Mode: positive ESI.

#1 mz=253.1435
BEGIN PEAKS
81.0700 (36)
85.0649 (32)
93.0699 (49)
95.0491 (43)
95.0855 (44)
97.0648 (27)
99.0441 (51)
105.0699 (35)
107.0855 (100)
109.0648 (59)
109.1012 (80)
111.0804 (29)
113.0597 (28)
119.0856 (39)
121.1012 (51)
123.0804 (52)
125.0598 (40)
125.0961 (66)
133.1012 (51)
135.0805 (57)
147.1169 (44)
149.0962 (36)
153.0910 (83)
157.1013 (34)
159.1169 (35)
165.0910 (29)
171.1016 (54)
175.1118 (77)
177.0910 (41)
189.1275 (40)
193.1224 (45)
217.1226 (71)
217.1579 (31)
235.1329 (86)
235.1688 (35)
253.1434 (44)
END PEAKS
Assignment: Composition C14H21O4+; not identified further. Confidence 0.99. Retention 5.5 min.
Annotated peaks: 81.0700: C6H9+ (loss of C8H12O4) | 85.0649: C5H9O+ (loss of C9H12O3) | 93.0699: C7H9+ (loss of C7H12O4) | 95.0491: C6H7O+ (loss of C8H14O3) | 95.0855: C7H11+ (loss of C7H10O4) | 97.0648: C6H9O+ (loss of C8H12O3) | 99.0441: C5H7O2+ (loss of C9H14O2) | 105.0699: C8H9+ (loss of C6H12O4) | 107.0855: C8H11+ (loss of C6H10O4) | 109.0648: C7H9O+ (loss of C7H12O3) | 109.1012: C8H13+ (loss of C6H8O4) | 111.0804: C7H11O+ (loss of C7H10O3) | 113.0597: C6H9O2+ (loss of C8H12O2) | 119.0856: C9H11+ (loss of C5H10O4) | 125.0598: C7H9O2+ (loss of C7H12O2) | 125.0961: C8H13O+ (loss of C6H8O3) | 135.0805: C9H11O+ (loss of C5H10O3) | 147.1169: C11H15+ (loss of C3H6O4) | 149.0962: C10H13O+ (loss of C4H8O3) | 153.0910: C9H13O2+ (loss of C5H8O2) | 157.1013: C12H13+ (loss of C2H8O4) | 159.1169: C12H15+ (loss of C2H6O4) | 165.0910: C10H13O2+ (loss of C4H8O2) | 171.1016: C9H15O3+ (loss of C5H6O) | 175.1118: C12H15O+ (loss of C2H6O3) | 177.0910: C11H13O2+ (loss of C3H8O2) | 189.1275: C13H17O+ (loss of CH2O2 + H2O) | 193.1224: C12H17O2+ (loss of C2H4O2) | 217.1226: C14H17O2+ (loss of 2 H2O) | 235.1329: C14H19O3+ (loss of H2O) | 253.1434: precursor

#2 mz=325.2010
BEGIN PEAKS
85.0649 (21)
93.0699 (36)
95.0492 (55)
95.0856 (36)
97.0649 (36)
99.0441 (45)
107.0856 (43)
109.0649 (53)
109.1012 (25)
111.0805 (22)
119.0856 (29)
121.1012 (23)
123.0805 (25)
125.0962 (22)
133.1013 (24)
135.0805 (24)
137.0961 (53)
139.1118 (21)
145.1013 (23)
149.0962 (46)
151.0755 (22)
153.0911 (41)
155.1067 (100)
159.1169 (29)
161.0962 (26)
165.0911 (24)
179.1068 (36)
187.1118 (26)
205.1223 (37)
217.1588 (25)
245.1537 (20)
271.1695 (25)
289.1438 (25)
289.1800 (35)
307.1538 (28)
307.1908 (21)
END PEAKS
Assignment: Composition C18H29O5+; not identified further. Confidence 1.00. Retention 5.5 min.
Annotated peaks: 85.0649: C5H9O+ | 93.0699: C7H9+ | 95.0492: C6H7O+ | 95.0856: C7H11+ | 97.0649: C6H9O+ | 99.0441: C5H7O2+ | 107.0856: C8H11+ | 109.0649: C7H9O+ | 109.1012: C8H13+ | 111.0805: C7H11O+ | 119.0856: C9H11+ | 125.0962: C8H13O+ | 135.0805: C9H11O+ (loss of C9H18O4) | 137.0961: C9H13O+ (loss of C9H16O4) | 139.1118: C9H15O+ (loss of C9H14O4) | 145.1013: C11H13+ (loss of C7H16O5) | 149.0962: C10H13O+ (loss of C8H16O4) | 151.0755: C9H11O2+ (loss of C9H18O3) | 153.0911: C9H13O2+ (loss of C9H16O3) | 155.1067: C9H15O2+ (loss of C9H14O3) | 159.1169: C12H15+ (loss of C6H14O5) | 161.0962: C11H13O+ (loss of C7H16O4) | 165.0911: C10H13O2+ (loss of C8H16O3) | 179.1068: C11H15O2+ (loss of C7H14O3) | 205.1223: C13H17O2+ (loss of C5H12O3) | 217.1588: C15H21O+ (loss of C3H8O4) | 245.1537: C16H21O2+ (loss of C2H8O3) | 271.1695: C18H23O2+ (loss of 3 H2O) | 289.1800: C18H25O3+ (loss of 2 H2O) | 307.1908: C18H27O4+ (loss of H2O)

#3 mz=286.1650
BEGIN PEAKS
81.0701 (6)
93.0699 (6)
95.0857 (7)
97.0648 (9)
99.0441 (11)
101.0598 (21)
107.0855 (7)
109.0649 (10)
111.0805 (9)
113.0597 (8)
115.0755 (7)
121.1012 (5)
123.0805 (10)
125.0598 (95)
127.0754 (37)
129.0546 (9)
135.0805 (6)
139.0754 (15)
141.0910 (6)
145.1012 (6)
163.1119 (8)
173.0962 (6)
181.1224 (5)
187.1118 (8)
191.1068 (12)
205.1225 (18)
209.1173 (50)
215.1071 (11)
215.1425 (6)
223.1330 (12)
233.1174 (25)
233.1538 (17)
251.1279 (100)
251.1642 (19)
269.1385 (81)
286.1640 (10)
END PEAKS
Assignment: Ion C14H24NO5+, likely [M+NH4]+ of C14H20O5; structure open. Confidence 0.98. Retention 5.5 min.
Annotated peaks: 81.0701: C6H9+ | 93.0699: C7H9+ (loss of C7H15NO5) | 95.0857: C7H11+ (loss of C7H13NO5) | 97.0648: C6H9O+ (loss of C8H15NO4) | 99.0441: C5H7O2+ (loss of C9H17NO3) | 101.0598: C5H9O2+ (loss of C9H15NO3) | 107.0855: C8H11+ (loss of C6H13NO5) | 109.0649: C7H9O+ (loss of C7H15NO4) | 111.0805: C7H11O+ (loss of C7H13NO4) | 113.0597: C6H9O2+ (loss of C8H15NO3) | 115.0755: C6H11O2+ (loss of C8H13NO3) | 125.0598: C7H9O2+ (loss of C7H15NO3) | 127.0754: C7H11O2+ (loss of C7H13NO3) | 129.0546: C6H9O3+ (loss of C8H15NO2) | 135.0805: C9H11O+ (loss of C5H13NO4) | 139.0754: C8H11O2+ (loss of C6H13NO3) | 141.0910: C8H13O2+ (loss of C6H11NO3) | 145.1012: C11H13+ (loss of C3H11NO5) | 163.1119: C11H15O+ (loss of C3H9NO4) | 173.0962: C12H13O+ (loss of C2H11NO4) | 181.1224: C11H17O2+ (loss of C3H7NO3) | 187.1118: C13H15O+ (loss of CH9NO4) | 191.1068: C12H15O2+ (loss of C2H9NO3) | 205.1225: C13H17O2+ (loss of CH7NO3) | 209.1173: C12H17O3+ (loss of C2H7NO2) | 215.1071: C14H15O2+ (loss of H9NO3) | 223.1330: C13H19O3+ (loss of CH5NO2) | 233.1174: C14H17O3+ (loss of 2 H2O + NH3) | 251.1279: C14H19O4+ (loss of H2O + NH3) | 269.1385: C14H21O5+ (loss of NH3) | 286.1640: precursor
Ranked candidates for C14H20O5 [M+NH4]+: 0.47 CC1(C2CCC(C3(C)CCC(=O)O3)O2)CCC(=O)O1 | 0.53 not listed

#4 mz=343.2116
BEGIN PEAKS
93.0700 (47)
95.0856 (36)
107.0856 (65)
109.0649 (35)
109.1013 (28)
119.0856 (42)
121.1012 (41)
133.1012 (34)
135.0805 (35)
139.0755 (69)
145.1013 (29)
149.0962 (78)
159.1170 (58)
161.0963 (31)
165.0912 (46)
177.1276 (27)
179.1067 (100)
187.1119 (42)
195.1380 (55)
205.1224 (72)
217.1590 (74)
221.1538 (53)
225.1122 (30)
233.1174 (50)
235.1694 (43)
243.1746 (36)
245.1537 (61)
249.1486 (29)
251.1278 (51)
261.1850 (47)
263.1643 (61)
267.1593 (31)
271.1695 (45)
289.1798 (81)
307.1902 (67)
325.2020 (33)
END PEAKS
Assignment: Composition C18H31O6+; not identified further. Confidence 1.00. Retention 5.5 min.
Annotated peaks: 93.0700: C7H9+ | 95.0856: C7H11+ | 107.0856: C8H11+ | 109.0649: C7H9O+ | 109.1013: C8H13+ | 119.0856: C9H11+ | 135.0805: C9H11O+ | 139.0755: C8H11O2+ | 145.1013: C11H13+ (loss of C7H18O6) | 149.0962: C10H13O+ (loss of C8H18O5) | 159.1170: C12H15+ (loss of C6H16O6) | 161.0963: C11H13O+ (loss of C7H18O5) | 165.0912: C10H13O2+ (loss of C8H18O4) | 177.1276: C12H17O+ (loss of C6H14O5) | 179.1067: C11H15O2+ (loss of C7H16O4) | 187.1119: C13H15O+ (loss of C5H16O5) | 195.1380: C12H19O2+ (loss of C6H12O4) | 217.1590: C15H21O+ (loss of C3H10O5) | 221.1538: C14H21O2+ (loss of C4H10O4) | 225.1122: C12H17O4+ (loss of C6H14O2) | 235.1694: C15H23O2+ (loss of C3H8O4) | 243.1746: C17H23O+ (loss of CH8O5) | 245.1537: C16H21O2+ (loss of C2H10O4) | 249.1486: C15H21O3+ (loss of C3H10O3) | 261.1850: C17H25O2+ (loss of CH6O4) | 263.1643: C16H23O3+ (loss of C2H8O3) | 267.1593: C15H23O4+ (loss of C3H8O2) | 271.1695: C18H23O2+ (loss of H8O4) | 289.1798: C18H25O3+ (loss of 3 H2O) | 307.1902: C18H27O4+ (loss of 2 H2O) | 325.2020: C18H29O5+ (loss of H2O)

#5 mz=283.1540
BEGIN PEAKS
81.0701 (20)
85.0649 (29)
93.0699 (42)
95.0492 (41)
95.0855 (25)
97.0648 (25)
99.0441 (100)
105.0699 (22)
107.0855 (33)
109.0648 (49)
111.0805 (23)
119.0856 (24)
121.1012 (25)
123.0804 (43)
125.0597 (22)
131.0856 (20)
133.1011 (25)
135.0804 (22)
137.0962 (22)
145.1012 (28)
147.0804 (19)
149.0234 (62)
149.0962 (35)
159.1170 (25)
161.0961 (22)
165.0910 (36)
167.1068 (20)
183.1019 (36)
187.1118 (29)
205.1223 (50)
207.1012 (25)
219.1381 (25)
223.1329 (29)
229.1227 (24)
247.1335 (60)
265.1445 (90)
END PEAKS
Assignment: Composition C15H23O5+; not identified further. Confidence 1.00. Retention 5.5 min.
Annotated peaks: 81.0701: C6H9+ | 85.0649: C5H9O+ (loss of C10H14O4) | 93.0699: C7H9+ (loss of C8H14O5) | 95.0492: C6H7O+ (loss of C9H16O4) | 95.0855: C7H11+ (loss of C8H12O5) | 97.0648: C6H9O+ (loss of C9H14O4) | 99.0441: C5H7O2+ (loss of C10H16O3) | 105.0699: C8H9+ (loss of C7H14O5) | 107.0855: C8H11+ (loss of C7H12O5) | 109.0648: C7H9O+ (loss of C8H14O4) | 111.0805: C7H11O+ (loss of C8H12O4) | 119.0856: C9H11+ (loss of C6H12O5) | 125.0597: C7H9O2+ (loss of C8H14O3) | 131.0856: C10H11+ (loss of C5H12O5) | 135.0804: C9H11O+ (loss of C6H12O4) | 137.0962: C9H13O+ (loss of C6H10O4) | 145.1012: C11H13+ (loss of C4H10O5) | 147.0804: C10H11O+ (loss of C5H12O4) | 149.0234: C8H5O3+ (loss of C7H18O2) | 149.0962: C10H13O+ (loss of C5H10O4) | 159.1170: C12H15+ (loss of C3H8O5) | 161.0961: C11H13O+ (loss of C4H10O4) | 165.0910: C10H13O2+ (loss of C5H10O3) | 167.1068: C10H15O2+ (loss of C5H8O3) | 183.1019: C10H15O3+ (loss of C5H8O2) | 187.1118: C13H15O+ (loss of C2H8O4) | 205.1223: C13H17O2+ (loss of C2H6O3) | 207.1012: C12H15O3+ (loss of C3H8O2) | 219.1381: C14H19O2+ (loss of CH2O2 + H2O) | 223.1329: C13H19O3+ (loss of C2H4O2) | 229.1227: C15H17O2+ (loss of 3 H2O) | 247.1335: C15H19O3+ (loss of 2 H2O) | 265.1445: C15H21O4+ (loss of H2O)

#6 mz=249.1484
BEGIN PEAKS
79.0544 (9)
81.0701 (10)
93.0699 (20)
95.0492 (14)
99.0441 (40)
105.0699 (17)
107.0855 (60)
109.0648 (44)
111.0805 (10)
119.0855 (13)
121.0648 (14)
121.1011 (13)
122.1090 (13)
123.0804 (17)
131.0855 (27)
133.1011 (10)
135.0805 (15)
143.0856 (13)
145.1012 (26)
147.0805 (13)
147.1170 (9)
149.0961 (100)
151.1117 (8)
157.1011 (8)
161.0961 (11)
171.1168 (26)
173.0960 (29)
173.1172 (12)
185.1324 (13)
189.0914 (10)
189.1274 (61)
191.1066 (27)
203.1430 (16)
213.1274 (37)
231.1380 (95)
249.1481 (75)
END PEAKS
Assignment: Composition C15H21O3+; not identified further. Confidence 1.00. Retention 5.5 min.
Annotated peaks: 79.0544: C6H7+ (loss of C9H14O3) | 81.0701: C6H9+ (loss of C9H12O3) | 93.0699: C7H9+ (loss of C8H12O3) | 95.0492: C6H7O+ (loss of C9H14O2) | 99.0441: C5H7O2+ (loss of C10H14O) | 105.0699: C8H9+ (loss of C7H12O3) | 107.0855: C8H11+ (loss of C7H10O3) | 109.0648: C7H9O+ (loss of C8H12O2) | 111.0805: C7H11O+ (loss of C8H10O2) | 119.0855: C9H11+ (loss of C6H10O3) | 121.0648: C8H9O+ (loss of C7H12O2) | 131.0855: C10H11+ (loss of C5H10O3) | 135.0805: C9H11O+ (loss of C6H10O2) | 143.0856: C11H11+ (loss of C4H10O3) | 145.1012: C11H13+ (loss of C4H8O3) | 147.0805: C10H11O+ (loss of C5H10O2) | 147.1170: C11H15+ (loss of C4H6O3) | 149.0961: C10H13O+ (loss of C5H8O2) | 151.1117: C10H15O+ (loss of C5H6O2) | 157.1011: C12H13+ (loss of C3H8O3) | 161.0961: C11H13O+ (loss of C4H8O2) | 171.1168: C13H15+ (loss of C2H6O3) | 173.0960: C12H13O+ (loss of C3H8O2) | 173.1172: C9H17O3+ (loss of C6H4) | 185.1324: C14H17+ (loss of CH2O2 + H2O) | 189.0914: C12H13O2+ (loss of C3H8O) | 189.1274: C13H17O+ (loss of C2H4O2) | 191.1066: C12H15O2+ (loss of C3H6O) | 203.1430: C14H19O+ (loss of CH2O2) | 213.1274: C15H17O+ (loss of 2 H2O) | 231.1380: C15H19O2+ (loss of H2O) | 249.1481: precursor

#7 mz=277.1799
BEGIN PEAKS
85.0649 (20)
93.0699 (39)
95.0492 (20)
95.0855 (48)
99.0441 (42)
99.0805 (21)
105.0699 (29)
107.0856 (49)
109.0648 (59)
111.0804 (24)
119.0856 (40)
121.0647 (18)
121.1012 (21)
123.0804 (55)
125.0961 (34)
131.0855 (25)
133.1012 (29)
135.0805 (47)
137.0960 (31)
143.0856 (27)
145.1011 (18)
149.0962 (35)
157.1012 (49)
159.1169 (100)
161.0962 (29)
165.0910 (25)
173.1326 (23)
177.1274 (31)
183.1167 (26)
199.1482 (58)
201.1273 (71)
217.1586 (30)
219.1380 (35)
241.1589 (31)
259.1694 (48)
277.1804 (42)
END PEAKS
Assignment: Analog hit: 7alpha-Hydroxydehydrocostus lactone | C=C1CCC2(O)C(=C)C(=O)OC2C2C(=C)CCC12 | [M+H]+ | delta +30.0470 | +C2H6. 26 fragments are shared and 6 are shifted. Ion C17H25O3+, neutral C17H24O3. The formula is firmer than the structure. Retention 5.5 min.
Annotated peaks: 93.0699: C7H9+ (loss of C10H16O3) | 95.0492: C6H7O+ (loss of C11H18O2) | 95.0855: C7H11+ (loss of C10H14O3) | 99.0441: C5H7O2+ (loss of C12H18O) | 99.0805: C6H11O+ (loss of C11H14O2) | 105.0699: C8H9+ (loss of C9H16O3) | 107.0856: C8H11+ (loss of C9H14O3) | 109.0648: C7H9O+ (loss of C10H16O2) | 119.0856: C9H11+ (loss of C8H14O3) | 121.0647: C8H9O+ (loss of C9H16O2) | 125.0961: C8H13O+ (loss of C9H12O2) | 131.0855: C10H11+ (loss of C7H14O3) | 135.0805: C9H11O+ (loss of C8H14O2) | 143.0856: C11H11+ (loss of C6H14O3) | 145.1011: C11H13+ (loss of C6H12O3) | 149.0962: C10H13O+ (loss of C7H12O2) | 157.1012: C12H13+ (loss of C5H12O3) | 159.1169: C12H15+ (loss of C5H10O3) | 173.1326: C13H17+ (loss of C4H8O3) | 177.1274: C12H17O+ (loss of C5H8O2) | 183.1167: C14H15+ (loss of C3H10O3) | 201.1273: C14H17O+ (loss of C3H8O2) | 217.1586: C15H21O+ (loss of C2H4O2) | 219.1380: C14H19O2+ (loss of C3H6O) | 241.1589: C17H21O+ (loss of 2 H2O) | 259.1694: C17H23O2+ (loss of H2O) | 277.1804: precursor

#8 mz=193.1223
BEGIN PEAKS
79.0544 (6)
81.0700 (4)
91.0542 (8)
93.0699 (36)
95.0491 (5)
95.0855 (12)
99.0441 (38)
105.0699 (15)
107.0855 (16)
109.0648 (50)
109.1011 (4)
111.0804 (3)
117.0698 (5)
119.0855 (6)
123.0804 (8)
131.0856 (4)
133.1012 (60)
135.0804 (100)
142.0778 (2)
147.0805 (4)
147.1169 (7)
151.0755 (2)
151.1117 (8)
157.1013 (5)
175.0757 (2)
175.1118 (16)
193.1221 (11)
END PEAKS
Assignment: Composition C12H17O2+; not identified further. Confidence 1.00. Retention 5.5 min.
Annotated peaks: 79.0544: C6H7+ (loss of C6H10O2) | 81.0700: C6H9+ (loss of C6H8O2) | 91.0542: C7H7+ (loss of C5H10O2) | 93.0699: C7H9+ (loss of C5H8O2) | 95.0491: C6H7O+ (loss of C6H10O) | 95.0855: C7H11+ (loss of C5H6O2) | 99.0441: C5H7O2+ (loss of C7H10) | 105.0699: C8H9+ (loss of C4H8O2) | 107.0855: C8H11+ (loss of C4H6O2) | 109.0648: C7H9O+ (loss of C5H8O) | 109.1011: C8H13+ (loss of C4H4O2) | 117.0698: C9H9+ (loss of C3H8O2) | 119.0855: C9H11+ (loss of C3H6O2) | 135.0804: C9H11O+ (loss of C3H6O) | 147.1169: C11H15+ (loss of CH2O2) | 151.1117: C10H15O+ (loss of C2H2O) | 157.1013: C12H13+ (loss of 2 H2O) | 175.1118: C12H15O+ (loss of H2O) | 193.1221: precursor

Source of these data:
Source given for the study: environmental samples
MS platform: Q Exactive
Study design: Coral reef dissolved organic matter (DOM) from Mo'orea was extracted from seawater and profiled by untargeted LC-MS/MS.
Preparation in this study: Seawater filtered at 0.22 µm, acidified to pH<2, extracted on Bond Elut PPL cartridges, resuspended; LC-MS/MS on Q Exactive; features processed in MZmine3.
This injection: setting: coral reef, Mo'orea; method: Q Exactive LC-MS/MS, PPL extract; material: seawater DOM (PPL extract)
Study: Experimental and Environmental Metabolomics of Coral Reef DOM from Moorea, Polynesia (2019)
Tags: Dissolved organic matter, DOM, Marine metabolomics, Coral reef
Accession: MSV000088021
